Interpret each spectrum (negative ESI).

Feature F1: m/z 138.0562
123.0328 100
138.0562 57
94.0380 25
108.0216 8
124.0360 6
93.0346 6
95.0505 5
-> Ion C7H8NO2-, likely [M-H]- of C7H9NO2; structure open. Collision energy 27.5.
Peak formulas, by exact mass: 93.0346 C6H5O- (loss of CH3NO); 95.0505 C6H7O- (loss of HNCO); 123.0328 C6H5NO2-•; 138.0562 C7H8NO2- precursor

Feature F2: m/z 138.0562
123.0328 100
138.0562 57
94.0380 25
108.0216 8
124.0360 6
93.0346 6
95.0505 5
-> Ion C7H8NO2-, likely [M-H]- of C7H9NO2; structure open. Collision energy 27.5.
Peak formulas, by exact mass: 93.0346 C6H5O- (loss of CH3NO); 95.0505 C6H7O- (loss of HNCO); 123.0328 C6H5NO2-•; 138.0562 C7H8NO2- precursor

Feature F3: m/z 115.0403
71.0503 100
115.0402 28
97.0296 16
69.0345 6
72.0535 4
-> Composition C5H7O3-; not identified further. Collision energy 27.5.
Peak formulas, by exact mass: 69.0345 C4H5O- (loss of CH2O2); 71.0503 C4H7O- (loss of CO2); 97.0296 C5H5O2- (loss of H2O); 115.0402 C5H7O3- precursor

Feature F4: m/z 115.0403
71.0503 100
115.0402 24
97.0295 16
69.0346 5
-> Composition C5H7O3-; not identified further. Collision energy 27.5.
Peak formulas, by exact mass: 69.0346 C4H5O- (loss of CH2O2); 71.0503 C4H7O- (loss of CO2); 97.0295 C5H5O2- (loss of H2O); 115.0402 C5H7O3- precursor

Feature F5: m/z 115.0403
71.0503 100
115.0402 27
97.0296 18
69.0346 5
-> Composition C5H7O3-; not identified further. Collision energy 27.5.
Peak formulas, by exact mass: 69.0346 C4H5O- (loss of CH2O2); 71.0503 C4H7O- (loss of CO2); 97.0296 C5H5O2- (loss of H2O); 115.0402 C5H7O3- precursor

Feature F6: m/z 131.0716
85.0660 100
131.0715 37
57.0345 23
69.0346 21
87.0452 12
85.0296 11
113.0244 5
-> Composition C6H11O3-; not identified further. Likely class: Fatty Acyls. Collision energy 27.5.
Peak formulas, by exact mass: 57.0345 C3H5O- (loss of C3H6O2); 69.0346 C4H5O- (loss of C2H6O2); 85.0296 C4H5O2- (loss of C2H6O); 85.0660 C5H9O- (loss of CH2O2); 87.0452 C4H7O2- (loss of C2H4O); 131.0715 C6H11O3- precursor

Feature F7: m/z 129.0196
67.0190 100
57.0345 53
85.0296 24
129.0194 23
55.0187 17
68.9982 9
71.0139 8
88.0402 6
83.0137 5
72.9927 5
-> Composition C5H5O4-; not identified further. Collision energy 27.5.
Peak formulas, by exact mass: 55.0187 C3H3O- (loss of C2H2O3); 57.0345 C3H5O- (loss of C2O3); 67.0190 C4H3O- (loss of CH2O3); 68.9982 C3HO2- (loss of C2H4O2); 71.0139 C3H3O2- (loss of C2H2O2); 72.9927 C2HO3- (loss of C3H4O); 83.0137 C4H3O2- (loss of CH2O2); 85.0296 C4H5O2- (loss of CO2); 129.0194 C5H5O4- precursor

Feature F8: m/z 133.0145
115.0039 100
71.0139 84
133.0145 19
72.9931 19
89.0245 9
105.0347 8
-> Composition C4H5O5-; not identified further. Collision energy 27.5.
Peak formulas, by exact mass: 71.0139 C3H3O2- (loss of CH2O3); 72.9931 C2HO3- (loss of C2H4O2); 89.0245 C3H5O3- (loss of CO2); 115.0039 C4H3O4- (loss of H2O); 133.0145 C4H5O5- precursor

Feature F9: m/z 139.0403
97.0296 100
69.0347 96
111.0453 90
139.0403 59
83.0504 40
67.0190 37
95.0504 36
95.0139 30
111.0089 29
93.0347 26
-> Composition C7H7O3-; not identified further. Collision energy 27.5.
Peak formulas, by exact mass: 67.0190 C4H3O- (loss of C3H4O2); 69.0347 C4H5O- (loss of C3H2O2); 83.0504 C5H7O- (loss of C2O2); 93.0347 C6H5O- (loss of CH2O2); 95.0139 C5H3O2- (loss of C2H4O); 95.0504 C6H7O- (loss of CO2); 97.0296 C5H5O2- (loss of C2H2O); 111.0089 C5H3O3- (loss of C2H4); 111.0453 C6H7O2- (loss of CO); 139.0403 C7H7O3- precursor

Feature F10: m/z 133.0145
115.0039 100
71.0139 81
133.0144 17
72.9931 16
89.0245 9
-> Composition C4H5O5-; not identified further. Collision energy 27.5.
Peak formulas, by exact mass: 71.0139 C3H3O2- (loss of CH2O3); 72.9931 C2HO3- (loss of C2H4O2); 89.0245 C3H5O3- (loss of CO2); 115.0039 C4H3O4- (loss of H2O); 133.0144 C4H5O5- precursor

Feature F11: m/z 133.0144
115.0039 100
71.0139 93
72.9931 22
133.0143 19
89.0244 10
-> Composition C4H5O5-; not identified further. Collision energy 27.5.
Peak formulas, by exact mass: 71.0139 C3H3O2- (loss of CH2O3); 72.9931 C2HO3- (loss of C2H4O2); 89.0244 C3H5O3- (loss of CO2); 115.0039 C4H3O4- (loss of H2O); 133.0143 C4H5O5- precursor

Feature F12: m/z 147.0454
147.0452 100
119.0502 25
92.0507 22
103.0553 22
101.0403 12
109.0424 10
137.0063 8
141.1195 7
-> Composition C9H7O2-; not identified further. Collision energy 27.5.
Peak formulas, by exact mass: 101.0403 C8H5- (loss of CH2O2); 103.0553 C8H7- (loss of CO2); 119.0502 C8H7O- (loss of CO); 147.0452 C9H7O2- precursor

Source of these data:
Study organism: Clematis chinensis
Acquired on: Q Exactive
Project: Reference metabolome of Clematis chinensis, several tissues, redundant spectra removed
